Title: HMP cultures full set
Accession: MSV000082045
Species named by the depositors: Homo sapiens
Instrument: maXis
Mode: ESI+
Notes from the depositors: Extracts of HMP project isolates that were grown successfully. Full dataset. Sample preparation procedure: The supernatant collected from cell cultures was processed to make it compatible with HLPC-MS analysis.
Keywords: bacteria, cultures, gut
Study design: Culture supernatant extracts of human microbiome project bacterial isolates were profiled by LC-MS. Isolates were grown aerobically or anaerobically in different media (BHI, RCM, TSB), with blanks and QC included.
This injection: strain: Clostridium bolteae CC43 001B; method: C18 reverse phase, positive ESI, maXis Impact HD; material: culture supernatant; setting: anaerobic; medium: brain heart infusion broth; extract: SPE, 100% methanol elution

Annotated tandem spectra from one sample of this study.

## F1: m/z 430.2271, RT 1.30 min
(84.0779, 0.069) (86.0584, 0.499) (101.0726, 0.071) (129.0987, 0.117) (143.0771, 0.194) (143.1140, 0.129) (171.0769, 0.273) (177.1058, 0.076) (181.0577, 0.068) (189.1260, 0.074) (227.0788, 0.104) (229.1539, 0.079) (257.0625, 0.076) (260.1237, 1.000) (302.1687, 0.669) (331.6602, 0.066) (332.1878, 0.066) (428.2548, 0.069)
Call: Ion C18H32N5O7+, likely [M+H]+ of C18H31N5O7; structure open. (p = 0.93).
Assigned peaks: 171.0769 C7H11N2O3+; 189.1260 C13H17O+; 229.1539 C11H21N2O3+; 260.1237 C10H18N3O5+; 302.1687 C13H24N3O5+

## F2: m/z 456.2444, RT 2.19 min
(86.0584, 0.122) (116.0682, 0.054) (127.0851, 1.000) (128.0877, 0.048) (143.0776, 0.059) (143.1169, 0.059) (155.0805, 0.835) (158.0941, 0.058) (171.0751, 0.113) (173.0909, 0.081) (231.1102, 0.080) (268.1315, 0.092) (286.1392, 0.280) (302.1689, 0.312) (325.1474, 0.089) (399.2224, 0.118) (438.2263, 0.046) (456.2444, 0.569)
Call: Ion C20H34N5O7+, likely [M+H]+ of C20H33N5O7; structure open. Likely class: Polypeptides. (p = 0.93).
Assigned peaks: 143.1169 C7H15N2O+; 155.0805 C7H11N2O2+; 171.0751 C7H11N2O3+; 173.0909 C7H13N2O3+; 268.1315 C17H18NO2+; 286.1392 C12H20N3O5+; 302.1689 C13H24N3O5+; 325.1474 C14H21N4O5+; 399.2224 C18H31N4O6+; 456.2444 C20H34N5O7+ (precursor)

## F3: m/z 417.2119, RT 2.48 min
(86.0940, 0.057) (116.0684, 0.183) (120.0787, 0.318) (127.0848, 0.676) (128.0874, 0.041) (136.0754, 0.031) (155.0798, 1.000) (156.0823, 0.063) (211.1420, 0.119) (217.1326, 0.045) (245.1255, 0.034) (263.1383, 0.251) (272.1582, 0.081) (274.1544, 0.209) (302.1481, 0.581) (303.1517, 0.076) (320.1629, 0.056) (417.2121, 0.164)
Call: Ion C21H29N4O5+, likely [M+H]+ of C21H28N4O5; structure open. (p = 0.96).
Possible structures for C21H28N4O5 [M+H]+ (probability): 0.21 NCC(=O)N1CCCC1C(=O)NC(Cc1ccccc1)C(=O)N1CCCC1C(=O)O (in silico); 0.79 other
Assigned peaks: 155.0798 C7H11N2O2+; 211.1420 C11H19N2O2+; 217.1326 C13H17N2O+; 263.1383 C14H19N2O3+; 272.1582 C12H22N3O4+; 274.1544 C15H20N3O2+; 302.1481 C16H20N3O3+; 417.2121 C21H29N4O5+ (precursor)

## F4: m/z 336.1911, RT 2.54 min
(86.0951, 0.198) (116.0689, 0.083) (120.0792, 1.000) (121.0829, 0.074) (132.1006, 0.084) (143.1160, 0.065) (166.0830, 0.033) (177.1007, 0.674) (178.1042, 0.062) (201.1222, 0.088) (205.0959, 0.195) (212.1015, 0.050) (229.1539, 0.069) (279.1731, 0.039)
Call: Ion C17H26N3O4+, likely [M+H]+ of C17H25N3O4; structure open. (p = 0.97).
Possible structures for C17H25N3O4 [M+H]+ (probability): 0.20 Gly-Phe-Leu, CC(C)CC(NC(=O)C(Cc1ccccc1)NC(=O)CN)C(=O)O; 0.06 Gly-Phe-Ile, CCC(C)C(NC(=O)C(Cc1ccccc1)NC(=O)CN)C(=O)O; 0.03 Phe-Gly-Leu, CC(C)CC(NC(=O)CNC(=O)C(N)Cc1ccccc1)C(=O)O; 0.71 other
Assigned peaks: 86.0951 C5H12N+; 132.1006 C6H14NO2+; 177.1007 C10H13N2O+; 201.1222 C9H17N2O3+; 205.0959 C11H13N2O2+; 212.1015 C9H14N3O3+; 229.1539 C11H21N2O3+

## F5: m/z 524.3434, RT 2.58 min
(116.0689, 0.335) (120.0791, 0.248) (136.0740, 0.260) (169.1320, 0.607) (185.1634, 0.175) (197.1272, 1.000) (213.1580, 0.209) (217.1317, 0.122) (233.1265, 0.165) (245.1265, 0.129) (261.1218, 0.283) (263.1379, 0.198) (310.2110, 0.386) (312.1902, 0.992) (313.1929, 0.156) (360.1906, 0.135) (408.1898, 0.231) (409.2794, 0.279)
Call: Ion C26H46N5O6+, likely [M+H]+ of C26H45N5O6; structure open. Likely class: Polypeptides. (p = 0.94).
Possible structures for C26H45N5O6 [M+H]+ (probability): 0.45 CC(C)CC(NC(=O)C(N)C(C)C)C(=O)N1CCCC1C(=O)NC(C(=O)N1CCCC1C(=O)O)C(C)C; 0.05 CCC(C)C(NC(=O)C(N)C(C)C)C(=O)N1CCCC1C(=O)NC(C(=O)N1CCCC1C(=O)O)C(C)C (in silico); 0.50 other
Assigned peaks: 136.0740 C6H8N4+•; 185.1634 C10H21N2O+; 197.1272 C10H17N2O2+; 261.1218 C14H17N2O3+; 263.1379 C14H19N2O3+; 310.2110 C16H28N3O3+; 312.1902 C15H26N3O4+; 360.1906 C21H28O5+•; 409.2794 C21H37N4O4+

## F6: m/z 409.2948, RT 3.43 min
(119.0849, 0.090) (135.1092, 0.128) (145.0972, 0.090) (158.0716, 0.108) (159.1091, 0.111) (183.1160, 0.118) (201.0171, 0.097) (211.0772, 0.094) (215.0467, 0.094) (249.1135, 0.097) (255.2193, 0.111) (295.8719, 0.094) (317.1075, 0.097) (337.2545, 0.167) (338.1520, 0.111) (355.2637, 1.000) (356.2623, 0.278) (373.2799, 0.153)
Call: Ion formula C24H41O5+; adduct and structure open. (p = 1.00).
Possible structures for C24H40O5 [M+H]+ (probability): 0.25 cholic acid, CC(CCC(=O)O)C1CCC2C3C(O)CC4CC(O)CCC4(C)C3CC(O)C12C; 0.06 Muricholic acid, CC(CCC(=O)O)C1CCC2C3C(O)C(O)C4CC(O)CCC4(C)C3CCC12C; 0.69 other
Assigned peaks: 119.0849 C9H11+; 158.0716 C11H10O+•; 183.1160 C14H15+; 355.2637 C24H35O2+

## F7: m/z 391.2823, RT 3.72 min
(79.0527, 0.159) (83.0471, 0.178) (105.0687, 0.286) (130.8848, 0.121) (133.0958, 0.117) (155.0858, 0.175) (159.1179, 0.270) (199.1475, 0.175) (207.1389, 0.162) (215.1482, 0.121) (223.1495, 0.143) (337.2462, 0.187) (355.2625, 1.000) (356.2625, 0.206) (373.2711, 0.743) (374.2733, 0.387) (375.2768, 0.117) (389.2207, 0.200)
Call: Ion formula C24H39O4+; adduct and structure open. (p = 0.96).
Assigned peaks: 105.0687 C8H9+; 155.0858 C12H11+; 199.1475 C15H19+; 207.1389 C13H19O2+; 355.2625 C24H35O2+; 373.2711 C24H37O3+
